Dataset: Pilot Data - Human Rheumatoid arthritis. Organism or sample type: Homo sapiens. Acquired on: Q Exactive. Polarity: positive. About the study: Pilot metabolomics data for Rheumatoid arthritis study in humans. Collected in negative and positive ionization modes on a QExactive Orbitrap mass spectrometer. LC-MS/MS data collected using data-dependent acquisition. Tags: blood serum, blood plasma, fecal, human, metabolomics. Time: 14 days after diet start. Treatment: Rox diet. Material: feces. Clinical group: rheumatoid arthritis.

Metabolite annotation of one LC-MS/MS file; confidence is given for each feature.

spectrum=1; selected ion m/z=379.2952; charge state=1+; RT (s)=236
67.0546 (11) C5H7+
72.0811 (46) C4H10N+
81.0700 (13) C6H9+
109.1012 (5) C8H13+
123.1168 (5) C9H15+
147.0804 (11) C10H11O+
151.0754 (7) C9H11O2+
163.0754 (9) C10H11O2+
175.0755 (10) C11H11O2+
175.1113 (6) C12H15O+
227.1794 (5)
245.1899 (11) C17H25O+
255.1740 (8)
273.1852 (10)
290.2115 (11) C18H28NO2+
344.2586 (45) C22H34NO2+
361.2851 (100) C22H37N2O2+
379.2954 (29) C22H39N2O3+ (precursor)
//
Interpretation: C22H39N2O3+; most likely C22H38N2O3 as [M+H]+. No structure assigned. Estimated probability 0.89.

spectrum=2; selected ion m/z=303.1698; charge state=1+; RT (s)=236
124.0757 (25) C7H10NO+
138.0910 (4)
166.0863 (4)
180.1019 (100) C10H14NO2+
243.1492 (24) C15H19N2O+
303.1700 (38) C17H23N2O3+ (precursor)
//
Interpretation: C17H23N2O3+; most likely C17H22N2O3 as [M+H]+. No structure assigned. Likely class: Tetrapyrroles and derivatives. Estimated probability 0.91.
Candidates for C17H22N2O3 [M+H]+, with the chance of each: CCC1=C(C)C(=O)NC1=Cc1[nH]c(C)c(CCC(=O)O)c1C 17%; CCC1=C(C)C(=O)NC1=Cc1[nH]c(C)c(CC(=O)OC)c1C 4%; C=CC1=C(C)C(Cc2[nH]cc(CCC(=O)OC)c2C)NC1=O 4%; none of these 75%

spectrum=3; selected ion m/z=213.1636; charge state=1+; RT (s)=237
55.0547 (1)
69.0702 (3) C5H9+
83.0857 (2) C6H11+
88.0757 (1)
105.0699 (1) C8H9+
119.0853 (1)
131.0856 (5) C10H11+
142.0777 (2)
143.0855 (11) C11H11+
145.1012 (3) C11H13+
156.0933 (1)
157.1012 (30) C12H13+
159.1169 (1)
169.1012 (1)
171.1168 (21) C13H15+
185.1325 (1) C14H17+
211.1483 (1)
213.1637 (100) C16H21+ (precursor)
//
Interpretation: The ion is C16H21+. Estimated probability 1.00.

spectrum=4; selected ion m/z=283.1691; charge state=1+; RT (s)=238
155.0858 (3)
169.1012 (5) C13H13+
181.1015 (4) C14H13+
183.1171 (3)
195.1167 (5) C15H15+
197.1324 (6) C15H17+
221.1329 (2)
223.1120 (3)
223.1482 (100) C17H19+
237.1642 (6) C18H21+
247.1482 (11) C19H19+
265.1587 (10) C19H21O+
283.1694 (44) C19H23O2+ (precursor)
//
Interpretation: The ion is C19H23O2+. Estimated probability 1.00.

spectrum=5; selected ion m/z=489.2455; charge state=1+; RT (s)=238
157.1010 (3)
159.1171 (3)
183.1170 (2)
203.1068 (4)
329.1725 (100) C18H26NaO4+
373.1624 (61) C19H26NaO6+
489.2461 (50) C25H38NaO8+ (precursor)
//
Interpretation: C25H38NaO8+; most likely C25H38O8 as [M+Na]+. No structure assigned. Estimated probability 0.94.
Candidates for C25H38O8 [M+Na]+, with the chance of each: CCC(C)(C)C(=O)OC1CC(C(=O)O)C=C2C=CC(C)C(CCC(O)CC(O)CC(=O)O)C21 24%; none of these 76%

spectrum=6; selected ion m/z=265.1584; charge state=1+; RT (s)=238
67.0547 (6) C5H7+
81.0701 (12) C6H9+
95.0857 (7) C7H11+
121.1017 (4) C9H13+
139.0755 (18)
153.0907 (9)
169.1018 (6) C13H13+
181.1014 (5) C14H13+
195.1170 (18) C15H15+
205.1015 (12) C16H13+
209.1327 (7) C16H17+
221.1328 (18) C17H17+
223.1119 (20) C16H15O+
223.1482 (31) C17H19+
232.1249 (10) C18H16+•
237.1637 (12) C18H21+
247.1482 (66) C19H19+
265.1595 (100) C19H21O+ (precursor)
//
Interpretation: The ion is C19H21O+. Estimated probability 1.00.

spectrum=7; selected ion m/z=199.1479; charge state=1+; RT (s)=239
51.0454 (1)
74.0966 (3)
81.0704 (1)
91.0544 (1) C7H7+
93.0844 (1)
105.0699 (1) C8H9+
117.0694 (1) C9H9+
129.0699 (3) C10H9+
131.0858 (2) C10H11+
143.0855 (16) C11H11+
145.1014 (2) C11H13+
157.1012 (26) C12H13+
171.1172 (2) C13H15+
193.1426 (1)
197.1320 (1)
199.1481 (100) C15H19+ (precursor)
//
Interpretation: The ion is C15H19+. Estimated probability 1.00.

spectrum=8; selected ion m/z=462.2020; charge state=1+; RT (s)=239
85.0005 (3)
126.0220 (6)
130.0651 (100) C9H8N+
136.0380 (3)
201.9844 (3)
255.1139 (4)
273.1230 (27) C15H17N2O3+
315.1329 (6) C17H19N2O4+
333.1448 (41) C17H21N2O5+
337.2523 (5)
345.1441 (4)
//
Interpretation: The ion is C26H28N3O5+. Estimated probability 0.99.

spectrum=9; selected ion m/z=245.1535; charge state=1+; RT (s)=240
131.0854 (4)
143.0855 (14) C11H11+
145.1011 (9) C11H13+
155.0856 (4)
157.1012 (15) C12H13+
171.1169 (3)
189.0909 (7) C12H13O2+
197.1325 (9) C15H17+
199.1481 (100) C15H19+
209.1324 (2)
217.1589 (3)
245.1537 (87) C16H21O2+ (precursor)
//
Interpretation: The ion is C16H21O2+. Estimated probability 1.00.

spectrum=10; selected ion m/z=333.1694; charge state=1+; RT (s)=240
143.0855 (13) C11H11+
145.1011 (14) C11H13+
155.0855 (9) C12H11+
157.1010 (16) C12H13+
183.1169 (23) C14H15+
185.1323 (14) C14H17+
199.1481 (73) C15H19+
209.1326 (21) C16H17+
227.1430 (10) C16H19O+
231.1379 (12) C15H19O2+
233.1327 (14) C18H17+
245.1537 (100) C16H21O2+
251.1433 (22) C18H19O+
269.1536 (34) C18H21O2+
273.1486 (9) C17H21O3+
287.1638 (16) C18H23O3+
315.1594 (23) C19H23O4+
333.1700 (29) C19H25O5+ (precursor)
//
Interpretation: The ion is C19H25O5+. Estimated probability 0.99.

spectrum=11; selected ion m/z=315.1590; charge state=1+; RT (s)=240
123.0442 (10) C7H7O2+
155.0857 (21) C12H11+
157.1013 (30) C12H13+
159.1168 (22) C12H15+
167.0858 (11) C13H11+
181.1012 (17) C14H13+
183.1168 (54) C14H15+
185.1321 (11) C14H17+
195.1169 (13) C15H15+
207.1173 (11) C16H15+
209.1325 (48) C16H17+
223.1482 (28) C17H19+
233.1326 (46) C18H17+
251.1432 (72) C18H19O+
255.1375 (17) C17H19O2+
269.1536 (100) C18H21O2+
297.1494 (23) C19H21O3+
315.1591 (62) C19H23O4+ (precursor)
//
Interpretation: The ion is C19H23O4+. Estimated probability 0.99. Possibly an in-source product of 10.

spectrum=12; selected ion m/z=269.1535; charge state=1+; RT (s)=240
81.0700 (6) C6H9+
123.0442 (12) C7H7O2+
147.1170 (10) C11H15+
155.0855 (19) C12H11+
157.1013 (17) C12H13+
159.1169 (78) C12H15+
167.0854 (7) C13H11+
169.1009 (14) C13H13+
181.1011 (18) C14H13+
183.1168 (52) C14H15+
195.1164 (16) C15H15+
207.1170 (20) C16H15+
209.1326 (88) C16H17+
218.1083 (8)
223.1482 (49) C17H19+
233.1327 (46) C18H17+
251.1432 (52) C18H19O+
269.1537 (100) C18H21O2+ (precursor)
//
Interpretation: The ion is C18H21O2+. Estimated probability 0.99. Possibly an in-source product of 10.

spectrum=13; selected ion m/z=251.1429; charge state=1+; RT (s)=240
109.0648 (2) C7H9O+
155.0854 (3) C12H11+
156.0108 (3)
157.0147 (2)
167.0860 (4) C13H11+
169.1004 (2) C13H13+
181.1011 (3) C14H13+
182.0782 (2)
183.1168 (3) C14H15+
192.0936 (3)
195.1167 (4) C15H15+
205.1012 (6) C16H13+
207.1169 (14) C16H15+
209.1323 (7) C16H17+
218.1096 (9) C17H14+•
223.1483 (3) C17H19+
233.1326 (49) C18H17+
251.1432 (100) C18H19O+ (precursor)
//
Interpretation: The ion is C18H19O+. Estimated probability 0.96. Possibly an in-source product of 10.

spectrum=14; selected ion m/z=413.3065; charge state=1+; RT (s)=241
95.0855 (18) C7H11+
105.0701 (12) C8H9+
107.0855 (10) C8H11+
109.1015 (11) C8H13+
119.0854 (13) C9H11+
121.1012 (15) C9H13+
133.1012 (10) C10H13+
135.1164 (14) C10H15+
145.1016 (16) C11H13+
147.1166 (13) C11H15+
159.1165 (10) C12H15+
161.1328 (10) C12H17+
171.1172 (11) C13H15+
173.1317 (16) C13H17+
213.1640 (11) C16H21+
253.1971 (10)
395.2932 (57) C27H39O2+
413.3074 (100) C27H41O3+ (precursor)
//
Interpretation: The ion is C27H41O3+. Likely class: Steroids and steroid derivatives. Estimated probability 1.00.

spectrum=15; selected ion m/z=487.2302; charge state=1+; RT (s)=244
75.0239 (4)
111.0054 (8) C3H4NaO3+
118.0443 (4)
157.1014 (14) C12H13+
181.0479 (9) C7H10NaO4+
181.7914 (4)
203.1061 (7) C13H15O2+
283.1300 (7) C16H20NaO3+
309.1461 (27) C18H22NaO3+
327.1570 (69) C18H24NaO4+
353.1388 (7)
371.1051 (3)
371.1468 (84) C19H24NaO6+
445.8096 (5)
469.2160 (5)
487.2302 (100) C25H36NaO8+ (precursor)
//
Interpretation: C25H36NaO8+; most likely C25H36O8 as [M+Na]+. No structure assigned. Estimated probability 0.97.

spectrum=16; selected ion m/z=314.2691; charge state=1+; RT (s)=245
55.0547 (5) C4H7+
57.0703 (5) C4H9+
67.0544 (3) C5H7+
69.0703 (5) C5H9+
71.0858 (6) C5H11+
81.0700 (10) C6H9+
83.0858 (4) C6H11+
95.0856 (9) C7H11+
97.1011 (4) C7H13+
121.1006 (3) C9H13+
141.1273 (10) C9H17O+
162.8287 (3)
186.0995 (4)
199.1397 (3)
270.1573 (4)
278.2487 (15) C18H32NO+
296.2582 (49) C18H34NO2+
314.2693 (100) C18H36NO3+ (precursor)
//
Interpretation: C18H36NO3+; most likely C18H35NO3 as [M+H]+. No structure assigned. Estimated probability 0.82.
Candidates for C18H35NO3 [M+H]+, with the chance of each: Prosopinine, CCC(=O)CCCCCCCCCC1CCC(O)C(CO)N1 10%; CC1NC(CCCCCCCCCCCC(=O)O)CCC1O 6%; none of these 84%

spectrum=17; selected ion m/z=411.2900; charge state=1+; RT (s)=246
93.0695 (18) C7H9+
95.0852 (29) C7H11+
107.0855 (19) C8H11+
119.0856 (22) C9H11+
121.1011 (31) C9H13+
135.1164 (23) C10H15+
145.1007 (34) C11H13+
147.1163 (17) C11H15+
157.1011 (28) C12H13+
161.1323 (23) C12H17+
171.1164 (26) C13H15+
195.1164 (17) C15H15+
197.1326 (18) C15H17+
257.1543 (68) C17H21O2+
271.1675 (26)
283.1695 (20) C19H23O2+
375.2670 (23) C27H35O+
393.2787 (100) C27H37O2+
//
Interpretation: The ion is C27H39O3+. Estimated probability 0.95.

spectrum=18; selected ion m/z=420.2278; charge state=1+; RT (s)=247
60.9812 (2)
62.0041 (2)
83.0857 (5) C6H11+
126.0912 (5) C7H12NO+
130.0653 (11) C9H8N+
130.9136 (3)
133.1543 (2)
166.0863 (9) C9H12NO2+
295.1443 (100) C18H19N2O2+
420.2276 (12) C25H30N3O3+ (precursor)
//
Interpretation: Ion formula probably C25H30N3O3+. Estimated probability 0.61.

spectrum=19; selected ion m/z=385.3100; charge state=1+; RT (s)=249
81.0700 (16) C6H9+
95.0855 (21) C7H11+
107.0854 (16) C8H11+
109.1012 (14) C8H13+
121.1012 (15) C9H13+
129.0910 (18) C7H13O2+
133.1013 (14) C10H13+
135.1168 (19) C10H15+
145.1009 (15) C11H13+
159.1170 (20) C12H15+
161.1324 (17) C12H17+
213.1638 (15) C16H21+
215.1798 (14) C16H23+
227.1791 (15) C17H23+
253.1955 (18) C19H25+
349.2885 (17) C26H37+
367.2979 (15)
385.3098 (100) C26H41O2+ (precursor)
//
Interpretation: The ion is C26H41O2+. Likely class: Steroids and steroid derivatives. Estimated probability 1.00.

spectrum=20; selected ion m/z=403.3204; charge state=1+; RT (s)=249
95.0855 (22) C7H11+
107.0854 (15) C8H11+
113.0960 (12) C7H13O+
129.0909 (19) C7H13O2+
133.1008 (12) C10H13+
135.1167 (15) C10H15+
145.1009 (27) C11H13+
147.1166 (15) C11H15+
159.1167 (19) C12H15+
199.1483 (11) C15H19+
213.1638 (12) C16H21+
215.1797 (11) C16H23+
227.1794 (12) C17H23+
239.1797 (11)
253.1948 (20)
349.2902 (11) C26H37+
367.2993 (14) C26H39O+
385.3101 (100) C26H41O2+
//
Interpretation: The ion is C26H43O3+. Likely class: Steroids and steroid derivatives. Estimated probability 1.00.

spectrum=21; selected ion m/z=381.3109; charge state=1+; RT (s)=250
55.0548 (5) C4H7+
64.0582 (4)
67.0547 (5) C5H7+
69.0702 (16) C5H9+
72.0811 (36) C4H10N+
81.0701 (9) C6H9+
83.0857 (8) C6H11+
137.1236 (5)
151.0753 (11) C9H11O2+
163.0758 (16) C10H11O2+
171.1172 (5) C13H15+
247.2060 (10) C17H27O+
275.1997 (13)
292.2277 (21) C18H30NO2+
346.2730 (47) C22H36NO2+
363.2578 (10)
363.3008 (100) C22H39N2O2+
381.3151 (26) C22H41N2O3+ (precursor)
//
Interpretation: C22H41N2O3+; most likely C22H40N2O3 as [M+H]+. No structure assigned. Estimated probability 0.92.

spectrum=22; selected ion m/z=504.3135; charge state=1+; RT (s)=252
81.0700 (20) C6H9+
97.1012 (23) C7H13+
105.0700 (17) C8H9+
107.0855 (19) C8H11+
109.1013 (19) C8H13+
126.0220 (74) C2H8NO3S+
133.1010 (20) C10H13+
145.1015 (39) C11H13+
159.1169 (49) C12H15+
173.1326 (21) C13H17+
199.1483 (18) C15H19+
213.1640 (25) C16H21+
227.1790 (23) C17H23+
241.1961 (19) C18H25+
250.1105 (17) C10H20NO4S+
253.1954 (25) C19H25+
379.3000 (58) C27H39O+
504.3155 (100) C29H46NO4S+ (precursor)
//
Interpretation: Formula only (level 4): ion C29H46NO4S+; adduct uncertain.

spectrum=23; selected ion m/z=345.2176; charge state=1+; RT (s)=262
146.0600 (18) C9H8NO+
147.0554 (21) C8H7N2O+
161.0714 (7) C9H9N2O+
162.0554 (4) C9H8NO2+
172.0392 (4) C10H6NO2+
205.0614 (7) C10H9N2O3+
206.0690 (11) C10H10N2O3+•
207.0765 (7) C10H11N2O3+
216.0656 (2)
219.0763 (11) C11H11N2O3+
284.2013 (28) C19H26NO+
285.1965 (84) C18H25N2O+
299.2115 (3)
310.1809 (2)
327.2064 (3)
328.1915 (2)
330.0381 (8)
345.2173 (100) C20H29N2O3+ (precursor)
//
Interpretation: C20H29N2O3+; most likely C20H28N2O3 as [M+H]+. No structure assigned. Estimated probability 0.85.

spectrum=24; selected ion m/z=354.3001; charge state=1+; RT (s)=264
56.0500 (3)
67.0546 (15) C5H7+
69.0702 (4) C5H9+
79.0545 (3)
81.0701 (19) C6H9+
83.0857 (3)
93.0700 (6) C7H9+
95.0856 (16) C7H11+
107.0856 (4) C8H11+
109.1013 (4) C8H13+
121.1012 (11) C9H13+
123.1168 (4) C9H15+
135.1168 (12) C10H15+
137.1326 (4) C10H17+
140.1434 (5) C9H18N+
149.1326 (5) C11H17+
219.2107 (3)
236.2375 (100) C16H30N+
//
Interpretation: C21H40NO3+; most likely C21H39NO3 as [M+H]+. No structure assigned. Estimated probability 0.89.

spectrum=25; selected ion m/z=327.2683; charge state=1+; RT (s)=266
95.0856 (8) C7H11+
105.0697 (5) C8H9+
107.0855 (14) C8H11+
119.0858 (8) C9H11+
121.1013 (8) C9H13+
145.1013 (7) C11H13+
147.1169 (14) C11H15+
149.1329 (11) C11H17+
159.1168 (6) C12H15+
161.1327 (14) C12H17+
173.1318 (5) C13H17+
175.1487 (6) C13H19+
199.1482 (8) C15H19+
201.1637 (17) C15H21+
213.1642 (8) C16H21+
215.1797 (100) C16H23+
309.2577 (36) C23H33+
327.2686 (97) C23H35O+ (precursor)
//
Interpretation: The ion is C23H35O+. Likely class: Steroids and steroid derivatives. Estimated probability 1.00.
Candidates for C23H34O [M+H]+, with the chance of each: C=C1C=CCC23CCC4C(CCC5CC(O)CCC54C)C2CCC13 7%; C#CC(C)C1CCC2C3CC=C4CC(O)CCC4(C)C3CCC12C 6%; CC1CC(O)CC2CCC3=C4CCC5CCCCC5C4=CCC3C12 3%; none of these 84%

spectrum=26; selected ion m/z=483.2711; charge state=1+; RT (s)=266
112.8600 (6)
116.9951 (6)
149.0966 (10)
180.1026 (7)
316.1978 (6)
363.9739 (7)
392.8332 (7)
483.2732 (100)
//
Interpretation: Not annotated.

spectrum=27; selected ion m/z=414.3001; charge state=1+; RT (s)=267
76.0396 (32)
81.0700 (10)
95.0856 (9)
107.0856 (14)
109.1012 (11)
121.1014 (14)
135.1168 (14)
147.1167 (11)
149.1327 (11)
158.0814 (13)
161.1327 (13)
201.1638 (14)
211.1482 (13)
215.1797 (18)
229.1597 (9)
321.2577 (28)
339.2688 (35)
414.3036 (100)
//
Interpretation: No annotation.

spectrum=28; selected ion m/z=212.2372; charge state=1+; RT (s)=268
52.9669 (2)
55.0547 (8) C4H7+
57.0704 (7) C4H9+
59.9827 (2)
63.9208 (2)
69.0702 (17) C5H9+
71.0858 (5) C5H11+
76.0114 (2)
83.0857 (18) C6H11+
84.0375 (2)
97.1012 (10) C7H13+
111.1174 (2) C8H15+
212.2374 (100) C14H30N+ (precursor)
//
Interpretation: The ion is C14H30N+. Estimated probability 1.00.

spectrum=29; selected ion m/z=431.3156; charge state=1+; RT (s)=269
95.0855 (11) C7H11+
101.0598 (8) C5H9O2+
105.0700 (8) C8H9+
113.0959 (8) C7H13O+
119.0856 (8) C9H11+
131.0856 (7) C10H11+
145.1014 (13) C11H13+
147.1169 (10) C11H15+
159.1168 (11) C12H15+
199.1481 (9) C15H19+
213.1634 (14) C16H21+
227.1792 (11) C17H23+
241.1954 (8) C18H25+
253.1946 (12) C19H25+
255.2112 (10) C19H27+
367.2999 (15) C26H39O+
413.3051 (100) C27H41O3+
431.3198 (18) C27H43O4+ (precursor)
//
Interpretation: The ion is C27H43O4+. Likely class: Steroids and steroid derivatives. Estimated probability 1.00.
